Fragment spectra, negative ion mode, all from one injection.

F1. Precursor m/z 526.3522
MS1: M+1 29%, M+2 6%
m/z 78.9587 ... 140 O3P- / 168.0434 ... 98 C4H11NO4P- / 377.2469 ... 87 C19H38O5P- / 395.2581 ... 18 / 466.3307 ... 999 C23H49NO6P- (loss of C2H4O2) / 467.3338 ... 84 / 526.3516 ... 60 C25H53NO8P- precursor
Annotation: Composition C25H53NO8P-; not identified further. Elutes at 344 s. Collision energy 28.

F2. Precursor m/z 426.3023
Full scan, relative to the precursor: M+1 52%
m/z 57.0348 ... 11 / 59.0141 ... 20 / 73.0289 ... 12 / 87.0089 ... 11 / 114.0927 ... 69 C6H12NO- / 116.0721 ... 999 C5H10NO2- / 117.0755 ... 14 / 367.3248 ... 19 / 368.3262 ... 41 / 408.3660 ... 17 / 409.3341 ... 13 / 426.3021 ... 809 C27H40NO3- precursor
Annotation: [M-H]- of FA 22:6 amide of valine, C27H41NO3. Elutes at 348 s. Collision energy 28.

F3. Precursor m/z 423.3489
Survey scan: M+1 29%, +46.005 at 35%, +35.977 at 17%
m/z 57.0348 ... 13 C3H5O- / 59.0140 ... 7 C2H3O2- / 61.9881 ... 8 / 73.0286 ... 7 C3H5O2- / 83.0497 ... 6 C5H7O- / 99.9260 ... 11 / 100.9262 ... 5 / 115.9212 ... 6 / 215.7980 ... 7 / 279.2323 ... 6 C18H31O2- / 361.3489 ... 117 C25H45O- (loss of CH2O3) / 362.3508 ... 12 / 378.1472 ... 6 / 379.3604 ... 139 C25H47O2- (loss of CO2) / 380.3639 ... 12 / 381.3387 ... 25 C24H45O3- (loss of C2H2O) / 387.2076 ... 5 / 405.3386 ... 143 C26H45O3- (loss of H2O) / 406.3416 ... 10 / 423.3490 ... 999 C26H47O4- precursor
Annotation: Ion C26H47O4-, likely [M-H]- of C26H48O4; structure open. Elutes at 352 s. Collision energy 28.

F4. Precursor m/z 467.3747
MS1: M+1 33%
m/z 51.9311 ... 27 / 51.9343 ... 11 / 57.0348 ... 20 C3H5O- / 59.0141 ... 24 C2H3O2- / 87.0089 ... 83 C3H3O3- / 116.8411 ... 6 / 269.2484 ... 13 C17H33O2- / 270.2523 ... 30 / 379.3614 ... 9 / 381.3386 ... 67 C24H45O3- (loss of C4H6O2) / 382.3422 ... 5 / 405.3751 ... 76 C27H49O2- (loss of CH2O3) / 406.3774 ... 7 / 407.3544 ... 5 C26H47O3- (loss of C2H4O2) / 409.3349 ... 23 / 421.3699 ... 74 C27H49O3- (loss of CH2O2) / 422.3747 ... 9 / 423.3858 ... 21 C27H51O3- (loss of CO2) / 431.3537 ... 53 C28H47O3- (loss of 2 H2O) / 449.3647 ... 86 C28H49O4- (loss of H2O) / 450.3696 ... 10 / 467.3741 ... 999 C28H51O5- precursor
Annotation: Composition C28H51O5-; not identified further. Elutes at 352 s. Collision energy 28.

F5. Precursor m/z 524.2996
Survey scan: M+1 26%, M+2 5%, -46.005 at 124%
m/z 78.9587 ... 244 O3P- / 96.9697 ... 18 / 152.9961 ... 999 C3H6O5P- / 153.0258 ... 12 / 153.9996 ... 13 / 171.0068 ... 38 C3H8O6P- / 283.2661 ... 24 / 437.2680 ... 284 C21H42O7P- (loss of C3H5NO2) / 438.2712 ... 14 / 524.3005 ... 369 C24H47NO9P- precursor
Annotation: LPS 18:0, C24H48NO9P, [M-H]- (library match). Branching and the place of the chain on the backbone are not determined. Elutes at 349 s. Collision energy 28.

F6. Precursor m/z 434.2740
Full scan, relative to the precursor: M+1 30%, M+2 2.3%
m/z 57.0346 ... 20 C3H5O- / 59.0142 ... 9 / 61.9880 ... 16 / 73.0289 ... 12 / 78.9584 ... 15 / 79.1010 ... 5 / 83.0498 ... 7 / 84.0451 ... 11 / 87.0086 ... 21 C3H3O3- / 95.0504 ... 6 / 97.0658 ... 16 / 98.0612 ... 20 C5H8NO- / 99.0452 ... 12 / 100.0404 ... 16 / 112.0405 ... 7 / 113.0611 ... 12 / 140.0120 ... 13 / 142.0522 ... 7 / 143.0714 ... 8 / 146.0645 ... 7 / 148.0442 ... 456 C5H10NO2S- / 158.0645 ... 8 / 201.9894 ... 6 / 227.0482 ... 7 / 259.2428 ... 22 C19H31- / 285.2229 ... 8 / 300.9650 ... 21 / 328.2658 ... 36 C22H34NO- / 342.2799 ... 18 / 386.2182 ... 9 / 386.2707 ... 84 C24H36NO3- (loss of CH4S) / 417.3381 ... 6 / 434.2738 ... 999 C25H40NO3S- precursor
Annotation: Ion C25H40NO3S-, likely [M-H]- of C25H41NO3S; structure open. Likely class: Carboxylic acids and derivatives. Elutes at 344 s. Collision energy 28.

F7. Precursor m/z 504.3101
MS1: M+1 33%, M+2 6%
m/z 56.0351 ... 11 / 78.9587 ... 47 O3P- / 140.0122 ... 33 / 152.9964 ... 11 / 196.0383 ... 90 C5H11NO5P- / 214.0488 ... 20 / 307.2652 ... 999 C20H35O2- / 308.2684 ... 74 / 504.3107 ... 452 C25H47NO7P- precursor
Annotation: [M-H]- of LPE 20:2, C25H48NO7P (rule-based lipid annotation). Elutes at 344 s. Collision energy 28.

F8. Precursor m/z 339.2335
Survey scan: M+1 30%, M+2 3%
m/z 71.0130 ... 14 / 83.0500 ... 6 / 99.9261 ... 6 / 116.9289 ... 14 / 135.0458 ... 20 C8H7O2- / 147.0453 ... 11 / 149.0609 ... 8 / 150.0691 ... 31 / 161.0611 ... 441 C10H9O2- / 162.0666 ... 16 / 173.0966 ... 6 / 175.0766 ... 12 / 187.0770 ... 6 / 190.1003 ... 9 / 231.1759 ... 16 / 255.1396 ... 7 / 269.1548 ... 18 C18H21O2- (loss of C5H10) / 283.1707 ... 6 / 293.2292 ... 8 / 295.2658 ... 7 / 300.9830 ... 6 / 305.1913 ... 6 / 306.1992 ... 8 / 309.1872 ... 13 / 321.2225 ... 56 C23H29O- (loss of H2O) / 323.2039 ... 6 / 339.2343 ... 999 C23H31O2- precursor
Annotation: Ion C23H31O2-, likely [M-H]- of C23H32O2; structure open. Elutes at 350 s. Collision energy 28.

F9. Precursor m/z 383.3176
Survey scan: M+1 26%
m/z 57.0348 ... 7 / 59.0142 ... 16 C2H3O2- / 73.0287 ... 6 / 87.0090 ... 21 C3H3O3- / 97.0661 ... 6 / 279.2701 ... 6 / 297.2458 ... 7 / 300.9640 ... 7 / 321.2811 ... 10 / 321.3171 ... 215 C22H41O- (loss of CH2O3) / 322.3214 ... 19 / 339.2878 ... 16 / 339.3294 ... 8 / 365.3073 ... 352 C23H41O3- (loss of H2O) / 366.3105 ... 30 / 383.3187 ... 999 C23H43O4- precursor
Annotation: Ion C23H43O4-, likely [M-H]- of C23H44O4; structure open. Likely class: Fatty Acyls. Elutes at 343 s. Collision energy 28.

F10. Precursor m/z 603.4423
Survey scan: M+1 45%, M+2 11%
m/z 59.0141 ... 43 C2H3O2- / 146.0823 ... 39 / 203.1809 ... 25 / 217.1201 ... 18 / 257.2278 ... 121 C19H29- / 277.1231 ... 109 C19H17O2- / 301.2181 ... 999 C20H29O2- / 302.2212 ... 75 / 319.1343 ... 22 / 557.3641 ... 11
Annotation: Composition C40H59O4-; not identified further. Likely class: Fatty Acyls. Elutes at 343 s. Collision energy 28.

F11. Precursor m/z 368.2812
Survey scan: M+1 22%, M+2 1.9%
m/z 57.0348 ... 14 / 59.0141 ... 27 C2H3O2- / 60.9933 ... 36 CHO3- / 72.0449 ... 14 / 74.0242 ... 599 C2H4NO2- / 87.0086 ... 13 / 89.0246 ... 9 / 92.0700 ... 10 / 97.0663 ... 14 / 104.0357 ... 154 C3H6NO3- / 119.0275 ... 8 / 125.0616 ... 13 / 213.0784 ... 27 / 213.1028 ... 16 / 263.2383 ... 71 C18H31O- / 281.2491 ... 17 / 282.2527 ... 20 / 292.2647 ... 33 C19H34NO- (loss of C2H4O3) / 294.2814 ... 73 C19H36NO- (loss of C2H2O3) / 295.2859 ... 8 / 297.2442 ... 15 / 300.9693 ... 21 / 301.2180 ... 19 / 306.2814 ... 280 C20H36NO- (loss of CH2O3) / 307.2809 ... 13 / 320.2602 ... 250 C20H34NO2- (loss of CH4O2) / 321.2647 ... 26 / 324.2633 ... 14 / 324.3024 ... 20 / 338.2226 ... 11 / 338.2711 ... 448 C20H36NO3- (loss of CH2O) / 338.3187 ... 15 / 339.2741 ... 43 / 350.2738 ... 11 / 351.2911 ... 71 / 368.2817 ... 999 C21H38NO4- precursor
Annotation: Ion C21H38NO4-, likely [M-H]- of C21H39NO4; structure open. Likely class: Carboxylic acids and derivatives. Elutes at 342 s. Collision energy 28.

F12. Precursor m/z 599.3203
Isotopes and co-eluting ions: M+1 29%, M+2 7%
m/z 78.9587 ... 100 O3P- / 96.9699 ... 28 H2O4P- / 152.9961 ... 411 C3H6O5P- / 214.0863 ... 8 / 223.0019 ... 14 / 241.0121 ... 310 C6H10O8P- / 283.2647 ... 699 C18H35O2- / 284.2680 ... 38 / 315.0495 ... 141 C9H16O10P- / 419.2569 ... 40 C21H40O6P- / 599.3207 ... 999 C27H52O12P- precursor
Annotation: LPI 18:0, C27H53O12P, [M-H]-; lysophosphatidylinositol by its class-specific fragments. Elutes at 347 s. Collision energy 28.

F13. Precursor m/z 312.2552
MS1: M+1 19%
m/z 74.0241 ... 995 C2H4NO2- / 268.2650 ... 77 C17H34NO- (loss of CO2) / 312.2557 ... 999 C18H34NO3- precursor
Annotation: N-palmitoylglycine, CCCCCCCCCCCCCCCC(=O)NCC(=O)O or a close isomer (C18H35NO3, [M-H]-). Likely class: Carboxylic acids and derivatives. Elutes at 349 s. Collision energy 28.
Ranked candidates for C18H35NO3 [M-H]-: 94% N-palmitoylglycine, CCCCCCCCCCCCCCCC(=O)NCC(=O)O; 6% not listed

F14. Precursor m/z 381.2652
m/z 57.0349 ... 57 C3H5O- / 59.0142 ... 40 C2H3O2- / 71.9774 ... 41 / 73.0291 ... 33 / 83.8884 ... 37 / 96.9604 ... 58 / 97.0660 ... 46 C6H9O- / 125.0250 ... 141 C6H5O3- / 255.2335 ... 999 C16H31O2- / 256.2378 ... 66 / 300.9629 ... 64 / 337.2735 ... 62 / 337.3124 ... 105 / 339.2906 ... 141 / 345.1560 ... 117
Annotation: Composition C22H37O5-; not identified further. Elutes at 350 s. Collision energy 28.

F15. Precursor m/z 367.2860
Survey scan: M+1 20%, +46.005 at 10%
m/z 57.0346 ... 19 C3H5O- / 59.0139 ... 31 C2H3O2- / 80.9649 ... 18 / 83.0504 ... 10 / 87.0086 ... 17 C3H3O3- / 224.8335 ... 9 / 253.2163 ... 12 / 282.8778 ... 11 / 295.2644 ... 11 / 300.9579 ... 18 / 305.2860 ... 374 C21H37O- (loss of CH2O3) / 306.2892 ... 19 / 323.2587 ... 40 C20H35O3- (loss of C2H4O) / 323.2954 ... 153 C21H39O2- (loss of CO2) / 324.2968 ... 17 / 349.2313 ... 13 / 349.2762 ... 255 C22H37O3- (loss of H2O) / 367.2846 ... 999 C22H39O4- precursor
Annotation: Ion C22H39O4-, likely [M-H]- of C22H40O4; structure open. Elutes at 350 s. Collision energy 28.

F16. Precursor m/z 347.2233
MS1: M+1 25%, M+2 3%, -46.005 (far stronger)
m/z 57.0348 ... 23 / 59.0141 ... 109 C2H3O2- / 71.0130 ... 17 / 73.0287 ... 14 / 83.0501 ... 15 / 87.0090 ... 52 C3H3O3- / 97.0661 ... 22 / 99.0454 ... 18 / 113.0610 ... 15 / 143.0712 ... 10 / 203.1806 ... 22 / 257.2280 ... 142 C19H29- (loss of C2H2O4) / 258.2312 ... 10 / 283.1208 ... 10 / 301.1328 ... 17 / 301.2181 ... 999 C20H29O2- (loss of CH2O2) / 302.2215 ... 73
Annotation: Composition C21H31O4-; not identified further. Likely class: Fatty Acyls. Elutes at 344 s. Collision energy 28.

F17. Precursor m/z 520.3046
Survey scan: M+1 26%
m/z 57.0348 ... 44 C3H5O- / 59.0142 ... 13 / 61.9884 ... 16 / 78.9588 ... 90 O3P- / 101.0247 ... 999 C4H5O3- / 102.0281 ... 15 / 140.0123 ... 58 C2H7NO4P- / 152.9967 ... 19 / 196.0380 ... 104 C5H11NO5P- / 213.8850 ... 29 / 239.2388 ... 62 C16H31O- / 255.2333 ... 25 / 295.2658 ... 24 / 375.2327 ... 19 / 418.2731 ... 21 / 436.2841 ... 332 C21H43NO6P- (loss of C4H4O2) / 436.3535 ... 13 / 437.2878 ... 25 / 460.3684 ... 13 / 477.3942 ... 10 / 520.3059 ... 259 C25H47NO8P- precursor
Annotation: Formula only (level 4): C25H48NO8P, [M-H]-. Elutes at 348 s. Collision energy 28.

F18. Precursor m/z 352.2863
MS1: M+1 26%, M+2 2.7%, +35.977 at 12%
m/z 57.0350 ... 16 / 61.9883 ... 27 / 87.0088 ... 12 / 88.0709 ... 11 / 96.9604 ... 21 / 114.0926 ... 17 / 116.0474 ... 11 / 116.0721 ... 999 C5H10NO2- / 300.9811 ... 16 / 308.2971 ... 81 C20H38NO- (loss of CO2) / 352.2870 ... 915 C21H38NO3- precursor
Annotation: Ion C21H38NO3-, likely [M-H]- of C21H39NO3; structure open. Likely class: Carboxylic acids and derivatives. Elutes at 351 s. Collision energy 28.

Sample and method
Organism: Mus musculus
Mass spectrometer: Thermo Q Exactive HF hybrid Orbitrap
Study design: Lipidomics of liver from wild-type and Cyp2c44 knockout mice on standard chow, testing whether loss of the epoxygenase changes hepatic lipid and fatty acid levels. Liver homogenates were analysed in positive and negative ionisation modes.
Medium: standard chow diet
Material: liver
Study: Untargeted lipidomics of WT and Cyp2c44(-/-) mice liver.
